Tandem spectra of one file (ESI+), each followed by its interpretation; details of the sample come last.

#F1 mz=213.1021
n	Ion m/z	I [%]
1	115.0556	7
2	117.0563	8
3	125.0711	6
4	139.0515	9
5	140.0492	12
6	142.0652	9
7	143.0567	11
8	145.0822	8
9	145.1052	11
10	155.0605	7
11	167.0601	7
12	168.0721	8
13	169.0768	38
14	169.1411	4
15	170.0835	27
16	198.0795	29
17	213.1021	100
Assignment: Ion C13H13N2O+, likely [M+H]+ of C13H12N2O; structure open. RT 710 s.
Peaks: m/z 125.0711 C6H9N2O+ (C7H4 lost); m/z 140.0492 C10H6N+ (C3H7NO lost); m/z 142.0652 C10H8N+ (C3H5NO lost); m/z 155.0605 C10H7N2+ (C3H6O lost); m/z 167.0601 C11H7N2+ (C2H6O lost); m/z 169.0768 C11H9N2+ (C2H4O lost); m/z 170.0835 C11H10N2+•; m/z 198.0795 C12H10N2O+•; m/z 213.1021 precursor
Candidates for C13H12N2O [M+H]+, with the chance of each: 0.28 Harmine, COc1ccc2c(c1)[nH]c1c(C)nccc12; 0.13 6-Methoxyharman, COc1ccc2[nH]c3c(C)nccc3c2c1; 0.04 1-ethyl-9H-pyrido[3,4-b]indol-8-ol, CCc1nccc2c1[nH]c1c(O)cccc12; 0.55 not listed

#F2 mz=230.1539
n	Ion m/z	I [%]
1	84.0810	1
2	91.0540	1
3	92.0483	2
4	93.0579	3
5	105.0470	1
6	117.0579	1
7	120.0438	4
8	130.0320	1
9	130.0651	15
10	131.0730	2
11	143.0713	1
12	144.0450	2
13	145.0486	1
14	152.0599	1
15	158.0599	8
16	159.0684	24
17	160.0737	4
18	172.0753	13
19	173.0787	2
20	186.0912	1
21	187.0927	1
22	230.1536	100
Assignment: Ion C15H20NO+, likely [M+H]+ of C15H19NO; structure open. RT 716 s.
Peaks: m/z 84.0810 C5H10N+; m/z 91.0540 C7H7+; m/z 93.0579 C6H7N+•; m/z 120.0438 C7H6NO+; m/z 130.0651 C9H8N+; m/z 131.0730 C9H9N+•; m/z 144.0450 C9H6NO+ (C6H14 lost); m/z 158.0599 C10H8NO+ (C5H12 lost); m/z 159.0684 C10H9NO+•; m/z 172.0753 C11H10NO+ (C4H10 lost); m/z 186.0912 C12H12NO+ (C3H8 lost); m/z 230.1536 precursor
Candidates for C15H19NO [M+H]+, with the chance of each: 0.19 2-hexyl-1H-quinolin-4-one, CCCCCCc1cc(=O)c2ccccc2[nH]1 (in silico); 0.05 2-(2,3-dimethylbutyl)quinoline-4-one, CC(C)C(C)Cc1cc(=O)c2ccccc2[nH]1; 0.04 2-(4-methylpentan-2-yl)-1H-quinolin-4-one, CC(C)CC(C)c1cc(=O)c2ccccc2[nH]1; 0.72 not listed

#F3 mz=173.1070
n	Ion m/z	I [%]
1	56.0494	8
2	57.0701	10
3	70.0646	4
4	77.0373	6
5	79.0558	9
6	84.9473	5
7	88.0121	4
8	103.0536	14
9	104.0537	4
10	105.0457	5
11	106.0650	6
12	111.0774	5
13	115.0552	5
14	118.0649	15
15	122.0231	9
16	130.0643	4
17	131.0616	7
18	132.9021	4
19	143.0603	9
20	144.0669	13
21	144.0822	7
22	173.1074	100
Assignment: Ion formula C11H13N2+; adduct and structure open. RT 716 s.
Peaks: m/z 56.0494 C3H6N+; m/z 57.0701 C4H9+; m/z 70.0646 C4H8N+; m/z 103.0536 C8H7+ (C3H6N2 lost); m/z 105.0457 C6H5N2+ (C5H8 lost); m/z 106.0650 C7H8N+ (C4H5N lost); m/z 115.0552 C9H7+ (C2H6N2 lost); m/z 118.0649 C8H8N+ (C3H5N lost); m/z 130.0643 C9H8N+ (C2H5N lost); m/z 143.0603 C9H7N2+ (C2H6 lost); m/z 173.1074 precursor

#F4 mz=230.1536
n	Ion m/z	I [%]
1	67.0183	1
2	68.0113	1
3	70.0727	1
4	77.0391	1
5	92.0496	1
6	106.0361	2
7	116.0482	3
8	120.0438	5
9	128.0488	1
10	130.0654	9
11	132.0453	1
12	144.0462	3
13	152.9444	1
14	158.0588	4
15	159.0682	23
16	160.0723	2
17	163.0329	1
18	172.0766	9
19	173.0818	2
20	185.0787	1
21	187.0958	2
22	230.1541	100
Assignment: Ion C15H20NO+, likely [M+H]+ of C15H19NO; structure open. Class: Quinolines and derivatives. RT 716 s.
Peaks: m/z 77.0391 C6H5+; m/z 92.0496 C6H6N+; m/z 120.0438 C7H6NO+; m/z 130.0654 C9H8N+; m/z 159.0682 C10H9NO+•; m/z 172.0766 C11H10NO+ (C4H10 lost); m/z 230.1541 precursor
Candidates for C15H19NO [M+H]+, with the chance of each: 0.19 2-hexyl-1H-quinolin-4-one, CCCCCCc1cc(=O)c2ccccc2[nH]1 (in silico); 0.05 2-(2,3-dimethylbutyl)quinoline-4-one, CC(C)C(C)Cc1cc(=O)c2ccccc2[nH]1; 0.04 2-(4-methylpentan-2-yl)-1H-quinolin-4-one, CC(C)CC(C)c1cc(=O)c2ccccc2[nH]1; 0.72 not listed

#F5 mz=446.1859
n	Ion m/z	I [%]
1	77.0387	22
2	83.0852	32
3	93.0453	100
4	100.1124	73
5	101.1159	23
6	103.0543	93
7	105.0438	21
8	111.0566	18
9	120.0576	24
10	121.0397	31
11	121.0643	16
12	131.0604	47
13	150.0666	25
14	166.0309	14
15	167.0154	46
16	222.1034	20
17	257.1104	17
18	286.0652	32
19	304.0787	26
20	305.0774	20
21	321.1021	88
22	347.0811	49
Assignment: Ion C21H28N5O4S+, likely [M+H]+ of C21H27N5O4S; structure open. RT 738 s.
Peaks: m/z 77.0387 C6H5+; m/z 83.0852 C6H11+; m/z 93.0453 C5H5N2+; m/z 100.1124 C6H14N+; m/z 103.0543 C8H7+; m/z 105.0438 C6H5N2+; m/z 120.0576 C8H8O+•; m/z 121.0397 C6H5N2O+; m/z 121.0643 C8H9O+; m/z 131.0604 C8H7N2+; m/z 150.0666 C7H8N3O+; m/z 166.0309 C6H6N4S+•; m/z 167.0154 C8H7O2S+; m/z 257.1104 C15H17N2S+; m/z 286.0652 C14H12N3O2S+; m/z 304.0787 C19H14NOS+; m/z 321.1021 C14H17N4O3S+; m/z 347.0811 C15H15N4O4S+ (C6H13N lost)

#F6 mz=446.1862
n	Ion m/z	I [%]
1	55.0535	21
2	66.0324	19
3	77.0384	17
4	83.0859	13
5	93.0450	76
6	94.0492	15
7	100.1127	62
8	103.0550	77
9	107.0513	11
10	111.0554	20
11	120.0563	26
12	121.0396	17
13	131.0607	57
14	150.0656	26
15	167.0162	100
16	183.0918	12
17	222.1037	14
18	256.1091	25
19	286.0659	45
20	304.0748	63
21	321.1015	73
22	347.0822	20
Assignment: Ion C21H28N5O4S+, likely [M+H]+ of C21H27N5O4S; structure open. Class: Benzene and substituted derivatives. RT 738 s.
Peaks: m/z 55.0535 C4H7+; m/z 77.0384 C6H5+; m/z 83.0859 C6H11+; m/z 93.0450 C5H5N2+; m/z 100.1127 C6H14N+; m/z 103.0550 C8H7+; m/z 111.0554 C5H7N2O+; m/z 120.0563 C6H6N3+; m/z 121.0396 C6H5N2O+; m/z 131.0607 C8H7N2+; m/z 150.0656 C7H8N3O+; m/z 167.0162 C8H7O2S+; m/z 256.1091 C14H14N3O2+; m/z 286.0659 C16H14O3S+•; m/z 304.0748 C14H14N3O3S+; m/z 321.1015 C14H17N4O3S+; m/z 347.0822 C15H15N4O4S+ (C6H13N lost)

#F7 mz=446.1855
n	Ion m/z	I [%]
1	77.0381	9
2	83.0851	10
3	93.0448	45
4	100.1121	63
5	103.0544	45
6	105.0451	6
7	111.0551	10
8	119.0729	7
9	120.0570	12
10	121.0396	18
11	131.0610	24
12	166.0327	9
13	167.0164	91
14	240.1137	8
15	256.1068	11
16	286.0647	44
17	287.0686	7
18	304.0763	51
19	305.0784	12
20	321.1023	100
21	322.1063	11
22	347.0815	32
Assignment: Ion C21H28N5O4S+, likely [M+H]+ of C21H27N5O4S; structure open. RT 739 s.
Peaks: m/z 77.0381 C6H5+; m/z 83.0851 C6H11+; m/z 93.0448 C5H5N2+; m/z 100.1121 C6H14N+; m/z 103.0544 C8H7+; m/z 105.0451 C6H5N2+; m/z 111.0551 C5H7N2O+; m/z 120.0570 C8H8O+•; m/z 121.0396 C6H5N2O+; m/z 131.0610 C8H7N2+; m/z 166.0327 C8H8NOS+; m/z 167.0164 C8H7O2S+; m/z 240.1137 C14H14N3O+; m/z 256.1068 C6H18N5O4S+; m/z 286.0647 C14H12N3O2S+; m/z 321.1023 C14H17N4O3S+; m/z 347.0815 C15H15N4O4S+ (C6H13N lost)

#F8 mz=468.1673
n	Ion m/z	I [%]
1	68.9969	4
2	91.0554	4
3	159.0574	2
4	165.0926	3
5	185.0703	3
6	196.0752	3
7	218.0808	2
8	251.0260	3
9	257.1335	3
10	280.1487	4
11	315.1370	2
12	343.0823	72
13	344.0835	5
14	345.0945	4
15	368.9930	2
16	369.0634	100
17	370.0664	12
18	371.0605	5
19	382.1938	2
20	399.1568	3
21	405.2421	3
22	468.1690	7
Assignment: Ion formula C21H27N5NaO4S+; adduct and structure open. RT 739 s.
Peaks: m/z 343.0823 C14H16N4NaO3S+; m/z 369.0634 C15H14N4NaO4S+ (C6H13N lost); m/z 468.1690 precursor

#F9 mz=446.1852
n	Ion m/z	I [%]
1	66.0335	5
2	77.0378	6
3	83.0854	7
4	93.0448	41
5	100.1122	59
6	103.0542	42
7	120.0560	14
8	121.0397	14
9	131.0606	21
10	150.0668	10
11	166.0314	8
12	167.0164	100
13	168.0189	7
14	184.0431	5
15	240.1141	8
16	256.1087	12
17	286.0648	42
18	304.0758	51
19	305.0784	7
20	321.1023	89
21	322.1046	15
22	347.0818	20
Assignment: Ion C21H28N5O4S+, likely [M+H]+ of C21H27N5O4S; structure open. RT 739 s.
Peaks: m/z 66.0335 C4H4N+; m/z 77.0378 C6H5+; m/z 83.0854 C6H11+; m/z 93.0448 C5H5N2+; m/z 100.1122 C6H14N+; m/z 103.0542 C8H7+; m/z 120.0560 C6H6N3+; m/z 121.0397 C6H5N2O+; m/z 131.0606 C8H7N2+; m/z 150.0668 C7H8N3O+; m/z 166.0314 C8H8NOS+; m/z 167.0164 C8H7O2S+; m/z 184.0431 C8H10NO2S+; m/z 256.1087 C14H14N3O2+; m/z 286.0648 C14H12N3O2S+; m/z 304.0758 C14H14N3O3S+; m/z 321.1023 C14H17N4O3S+; m/z 347.0818 C15H15N4O4S+ (C6H13N lost)

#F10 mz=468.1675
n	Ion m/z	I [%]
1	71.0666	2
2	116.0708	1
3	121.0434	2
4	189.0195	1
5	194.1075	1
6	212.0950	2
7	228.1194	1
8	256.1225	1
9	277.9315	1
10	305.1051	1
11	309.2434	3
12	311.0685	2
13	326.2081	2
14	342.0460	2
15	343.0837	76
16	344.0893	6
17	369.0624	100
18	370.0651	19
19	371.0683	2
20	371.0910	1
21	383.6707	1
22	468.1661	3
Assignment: Ion C21H27N5NaO4S+, likely [M+Na]+ of C21H27N5O4S; structure open. RT 740 s.
Peaks: m/z 343.0837 C14H16N4NaO3S+; m/z 369.0624 C15H14N4NaO4S+ (C6H13N lost); m/z 468.1661 precursor

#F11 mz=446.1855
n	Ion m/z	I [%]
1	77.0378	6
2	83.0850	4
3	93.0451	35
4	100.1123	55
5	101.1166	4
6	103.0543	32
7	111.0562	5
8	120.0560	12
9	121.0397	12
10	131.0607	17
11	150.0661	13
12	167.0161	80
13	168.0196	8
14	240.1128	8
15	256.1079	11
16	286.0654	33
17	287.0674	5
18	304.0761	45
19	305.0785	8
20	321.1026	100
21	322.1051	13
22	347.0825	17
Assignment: Ion C21H28N5O4S+, likely [M+H]+ of C21H27N5O4S; structure open. RT 740 s.
Peaks: m/z 77.0378 C6H5+; m/z 83.0850 C6H11+; m/z 93.0451 C5H5N2+; m/z 100.1123 C6H14N+; m/z 103.0543 C8H7+; m/z 111.0562 C5H7N2O+; m/z 120.0560 C6H6N3+; m/z 121.0397 C6H5N2O+; m/z 131.0607 C8H7N2+; m/z 150.0661 C7H8N3O+; m/z 167.0161 C8H7O2S+; m/z 286.0654 C14H12N3O2S+; m/z 304.0761 C14H14N3O3S+; m/z 321.1026 C14H17N4O3S+; m/z 347.0825 C15H15N4O4S+ (C6H13N lost)

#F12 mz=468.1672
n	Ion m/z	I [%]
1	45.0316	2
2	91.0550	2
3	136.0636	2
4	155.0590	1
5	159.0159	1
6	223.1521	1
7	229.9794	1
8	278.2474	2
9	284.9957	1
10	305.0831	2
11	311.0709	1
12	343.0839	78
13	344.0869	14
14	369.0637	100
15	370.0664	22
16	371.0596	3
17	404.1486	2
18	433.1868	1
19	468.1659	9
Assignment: Ion formula C21H27N5NaO4S+; adduct and structure open. RT 741 s.
Peaks: m/z 343.0839 C14H16N4NaO3S+; m/z 369.0637 C15H14N4NaO4S+ (C6H13N lost); m/z 468.1659 precursor

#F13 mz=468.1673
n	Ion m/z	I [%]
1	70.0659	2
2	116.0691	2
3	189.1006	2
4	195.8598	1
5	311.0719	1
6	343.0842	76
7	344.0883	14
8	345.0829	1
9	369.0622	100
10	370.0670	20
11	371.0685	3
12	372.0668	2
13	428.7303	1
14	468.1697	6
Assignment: Ion formula C21H27N5NaO4S+; adduct and structure open. Class: Benzene and substituted derivatives. RT 742 s.
Peaks: m/z 343.0842 C14H16N4NaO3S+; m/z 369.0622 C15H14N4NaO4S+ (C6H13N lost); m/z 468.1697 precursor

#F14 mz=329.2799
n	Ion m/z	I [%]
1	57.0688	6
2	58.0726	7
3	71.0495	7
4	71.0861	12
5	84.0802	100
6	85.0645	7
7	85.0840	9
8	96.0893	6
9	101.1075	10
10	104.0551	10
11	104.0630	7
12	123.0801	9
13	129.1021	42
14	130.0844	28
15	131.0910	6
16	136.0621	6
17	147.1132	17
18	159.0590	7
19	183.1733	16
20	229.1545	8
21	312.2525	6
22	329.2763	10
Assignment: [M+H]+ of C18H36N2O3. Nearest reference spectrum Lys-C12:0, O=C(O)C(CCCCN)NC(=O)CCCCCCCCCCC; the fit is partial, so an isomer is as likely. Alternative with the same formula: Lauroyl Lysine. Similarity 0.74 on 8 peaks. RT 746 s.
Peaks: m/z 71.0861 C5H11+; m/z 84.0802 C5H10N+; m/z 101.1075 C5H13N2+; m/z 129.1021 C6H13N2O+; m/z 147.1132 C6H15N2O2+; m/z 312.2525 C18H34NO3+ (NH3 lost); m/z 329.2763 precursor

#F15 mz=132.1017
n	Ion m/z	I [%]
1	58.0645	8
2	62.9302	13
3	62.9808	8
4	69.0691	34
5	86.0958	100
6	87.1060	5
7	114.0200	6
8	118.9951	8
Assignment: Ion C6H14NO2+, likely [M+H]+ of C6H13NO2; structure open. RT 753 s.
Peaks: m/z 58.0645 C3H8N+ (C3H6O2 lost); m/z 69.0691 C5H9+ (CH5NO2 lost); m/z 86.0958 C5H12N+ (CH2O2 lost)
Candidates for C6H13NO2 [M+H]+, with the chance of each: 0.18 Isoleucine, CCC(C)C(N)C(=O)O; 0.82 not listed

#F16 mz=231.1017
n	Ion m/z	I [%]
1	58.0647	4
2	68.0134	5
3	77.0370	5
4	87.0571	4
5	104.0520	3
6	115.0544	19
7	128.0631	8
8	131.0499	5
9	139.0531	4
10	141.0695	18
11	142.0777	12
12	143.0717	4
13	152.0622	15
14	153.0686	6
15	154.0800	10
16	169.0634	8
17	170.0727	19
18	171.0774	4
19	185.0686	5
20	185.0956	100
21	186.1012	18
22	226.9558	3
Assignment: Ion C14H15O3+, likely [M+H]+ of C14H14O3; structure open. RT 754 s.
Peaks: m/z 115.0544 C9H7+; m/z 131.0499 C9H7O+; m/z 141.0695 C11H9+ (C3H6O3 lost); m/z 142.0777 C11H10+•; m/z 152.0622 C12H8+•; m/z 170.0727 C12H10O+•; m/z 185.0956 C13H13O+ (CH2O2 lost)

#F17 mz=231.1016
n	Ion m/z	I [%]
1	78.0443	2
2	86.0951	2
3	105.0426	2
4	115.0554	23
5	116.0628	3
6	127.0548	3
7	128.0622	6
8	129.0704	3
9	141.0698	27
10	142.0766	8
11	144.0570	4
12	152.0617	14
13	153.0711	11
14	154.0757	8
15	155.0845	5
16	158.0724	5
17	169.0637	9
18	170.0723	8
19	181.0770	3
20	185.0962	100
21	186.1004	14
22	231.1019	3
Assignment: Ion C14H15O3+, likely [M+H]+ of C14H14O3; structure open. RT 754 s.
Peaks: m/z 141.0698 C11H9+ (C3H6O3 lost); m/z 152.0617 C12H8+•; m/z 185.0962 C13H13O+ (CH2O2 lost); m/z 231.1019 precursor

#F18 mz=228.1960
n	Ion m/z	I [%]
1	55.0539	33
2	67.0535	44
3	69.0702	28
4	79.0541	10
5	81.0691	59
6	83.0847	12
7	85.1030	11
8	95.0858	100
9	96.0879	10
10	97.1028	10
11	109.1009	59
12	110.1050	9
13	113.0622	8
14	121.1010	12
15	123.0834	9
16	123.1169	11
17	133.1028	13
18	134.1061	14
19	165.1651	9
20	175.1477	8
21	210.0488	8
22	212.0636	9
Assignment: Ion formula C13H26NO2+; adduct and structure open. RT 757 s.
Peaks: m/z 55.0539 C4H7+; m/z 67.0535 C5H7+; m/z 69.0702 C5H9+; m/z 79.0541 C6H7+; m/z 81.0691 C6H9+; m/z 83.0847 C6H11+; m/z 95.0858 C7H11+; m/z 109.1009 C8H13+; m/z 121.1010 C9H13+; m/z 123.1169 C9H15+; m/z 175.1477 C13H19+ (2 H2O + NH3 lost)

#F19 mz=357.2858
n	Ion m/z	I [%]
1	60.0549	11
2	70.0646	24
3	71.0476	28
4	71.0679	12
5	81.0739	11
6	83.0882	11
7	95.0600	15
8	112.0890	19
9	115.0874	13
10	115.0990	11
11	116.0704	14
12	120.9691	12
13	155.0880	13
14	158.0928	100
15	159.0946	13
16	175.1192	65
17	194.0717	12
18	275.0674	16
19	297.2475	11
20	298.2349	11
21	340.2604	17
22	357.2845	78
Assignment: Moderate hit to Arg-C12:0, CCCCCCCCCCCC(=O)NC(CCCNC(=N)N)C(=O)O; C18H36N4O3 as [M+H]+. The formula is firmer than the structure. Branching and double-bond position are not determined by this spectrum. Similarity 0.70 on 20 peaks. RT 759 s.
Peaks: m/z 70.0646 C4H8N+; m/z 95.0600 C5H7N2+; m/z 115.0874 C5H11N2O+; m/z 116.0704 C5H10NO2+; m/z 158.0928 C6H12N3O2+; m/z 175.1192 C6H15N4O2+; m/z 340.2604 C18H34N3O3+ (NH3 lost); m/z 357.2845 precursor

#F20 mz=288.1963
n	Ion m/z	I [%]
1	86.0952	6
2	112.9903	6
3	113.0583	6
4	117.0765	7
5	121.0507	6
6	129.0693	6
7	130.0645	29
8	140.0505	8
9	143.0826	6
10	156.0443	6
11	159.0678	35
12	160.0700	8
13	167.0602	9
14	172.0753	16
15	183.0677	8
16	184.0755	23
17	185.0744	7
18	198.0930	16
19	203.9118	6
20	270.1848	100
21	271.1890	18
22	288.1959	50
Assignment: Ion formula C18H26NO2+; adduct and structure open. RT 761 s.
Peaks: m/z 129.0693 C10H9+; m/z 130.0645 C9H8N+; m/z 140.0505 C10H6N+; m/z 156.0443 C10H6NO+; m/z 159.0678 C10H9NO+•; m/z 172.0753 C11H10NO+; m/z 270.1848 C18H24NO+ (H2O lost); m/z 288.1959 precursor

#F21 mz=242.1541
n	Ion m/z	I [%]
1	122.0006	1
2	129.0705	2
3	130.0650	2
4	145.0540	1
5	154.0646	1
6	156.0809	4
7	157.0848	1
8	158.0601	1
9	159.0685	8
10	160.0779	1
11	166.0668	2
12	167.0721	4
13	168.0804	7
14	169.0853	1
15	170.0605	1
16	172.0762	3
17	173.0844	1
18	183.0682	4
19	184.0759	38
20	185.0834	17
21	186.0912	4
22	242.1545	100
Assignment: Level 4: C16H20NO+. RT 782 s.
Peaks: m/z 129.0705 C10H9+; m/z 156.0809 C11H10N+ (C5H10O lost); m/z 159.0685 C10H9NO+•; m/z 167.0721 C12H9N+•; m/z 168.0804 C12H10N+ (C4H10O lost); m/z 172.0762 C11H10NO+ (C5H10 lost); m/z 184.0759 C12H10NO+ (C4H10 lost); m/z 185.0834 C12H11NO+•; m/z 186.0912 C12H12NO+ (C4H8 lost); m/z 242.1545 precursor

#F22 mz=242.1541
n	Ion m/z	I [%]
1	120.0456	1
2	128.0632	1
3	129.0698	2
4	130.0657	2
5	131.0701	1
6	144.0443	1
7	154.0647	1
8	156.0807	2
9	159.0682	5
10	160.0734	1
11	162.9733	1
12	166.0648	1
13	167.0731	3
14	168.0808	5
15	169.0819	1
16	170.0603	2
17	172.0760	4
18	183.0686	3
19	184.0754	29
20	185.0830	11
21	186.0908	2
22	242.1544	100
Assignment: Level 4: C16H20NO+. RT 783 s.
Peaks: m/z 129.0698 C10H9+; m/z 130.0657 C9H8N+; m/z 154.0647 C11H8N+ (C5H12O lost); m/z 156.0807 C11H10N+ (C5H10O lost); m/z 159.0682 C10H9NO+•; m/z 167.0731 C12H9N+•; m/z 168.0808 C12H10N+ (C4H10O lost); m/z 170.0603 C11H8NO+ (C5H12 lost); m/z 172.0760 C11H10NO+ (C5H10 lost); m/z 184.0754 C12H10NO+ (C4H10 lost); m/z 185.0830 C12H11NO+•; m/z 186.0908 C12H12NO+ (C4H8 lost); m/z 242.1544 precursor

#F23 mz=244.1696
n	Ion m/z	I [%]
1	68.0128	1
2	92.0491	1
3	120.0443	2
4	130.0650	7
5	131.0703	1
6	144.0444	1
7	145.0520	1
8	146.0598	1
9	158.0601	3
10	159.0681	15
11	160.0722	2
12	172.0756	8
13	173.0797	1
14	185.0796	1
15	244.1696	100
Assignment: Level 2: HHQ | C16H21NO | [M+H]+ | CCCCCCCc1cc(=O)c2ccccc2[nH]1. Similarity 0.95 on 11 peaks. RT 784 s.
Peaks: m/z 68.0128 C3H2NO+; m/z 120.0443 C7H6NO+; m/z 130.0650 C9H8N+; m/z 144.0444 C9H6NO+ from *c1cc(=O)c2ccccc2[nH]1; m/z 146.0598 C9H8NO+ from *c1cc(=O)c2ccccc2[nH]1; m/z 158.0601 C10H8NO+ from *Cc1cc(=O)c2ccccc2[nH]1; m/z 159.0681 C10H9NO+•; m/z 172.0756 C11H10NO+ from *CCc1cc(=O)c2ccccc2[nH]1; m/z 244.1696 precursor

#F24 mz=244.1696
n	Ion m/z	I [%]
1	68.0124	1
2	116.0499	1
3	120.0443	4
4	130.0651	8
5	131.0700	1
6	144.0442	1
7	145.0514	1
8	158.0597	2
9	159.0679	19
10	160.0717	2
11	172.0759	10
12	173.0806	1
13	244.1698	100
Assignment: Best structure, with high confidence: HHQ, CCCCCCCc1cc(=O)c2ccccc2[nH]1 (C16H21NO, [M+H]+). RT 785 s.
Peaks: m/z 120.0443 C7H6NO+; m/z 130.0651 C9H8N+; m/z 144.0442 C9H6NO+ from *c1cc(=O)c2ccccc2[nH]1; m/z 158.0597 C10H8NO+ from *Cc1cc(=O)c2ccccc2[nH]1; m/z 159.0679 C10H9NO+•; m/z 172.0759 C11H10NO+ from *CCc1cc(=O)c2ccccc2[nH]1; m/z 244.1698 precursor
Candidates for C16H21NO [M+H]+, with the chance of each: 0.97 HHQ, CCCCCCCc1cc(=O)c2ccccc2[nH]1; 0.03 not listed

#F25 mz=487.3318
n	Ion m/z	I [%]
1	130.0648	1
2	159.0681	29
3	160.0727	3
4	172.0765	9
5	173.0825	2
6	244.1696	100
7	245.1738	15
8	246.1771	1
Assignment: Ion formula C32H43N2O2+; adduct and structure open. Class: Quinolines and derivatives. RT 787 s.
Peaks: m/z 159.0681 C10H9NO+•; m/z 172.0765 C11H10NO+; m/z 244.1696 C16H22NO+

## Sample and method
Organism or sample type: Pseudomonas aeruginosa
Mass spectrometer: timsTOF Pro
Study design: Clinical Pseudomonas aeruginosa isolates were grown in LB medium under standard conditions and their cell-pellet metabolomes profiled by untargeted LC-MS. Strains were grouped by virulence (Galleria mellonella model) and biofilm phenotype to find metabolites that distinguish virulent from avirulent strains.
Preparation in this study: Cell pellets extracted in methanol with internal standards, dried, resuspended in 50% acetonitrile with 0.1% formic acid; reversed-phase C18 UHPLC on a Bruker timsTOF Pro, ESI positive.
Sample metadata: strain: isolate ESP067; extract: methanol; material: bacterial cell pellet; method: reversed-phase C18 LC-MS, ESI positive, timsTOF Pro; medium: LB medium; time: grown to OD600 about 2
Project: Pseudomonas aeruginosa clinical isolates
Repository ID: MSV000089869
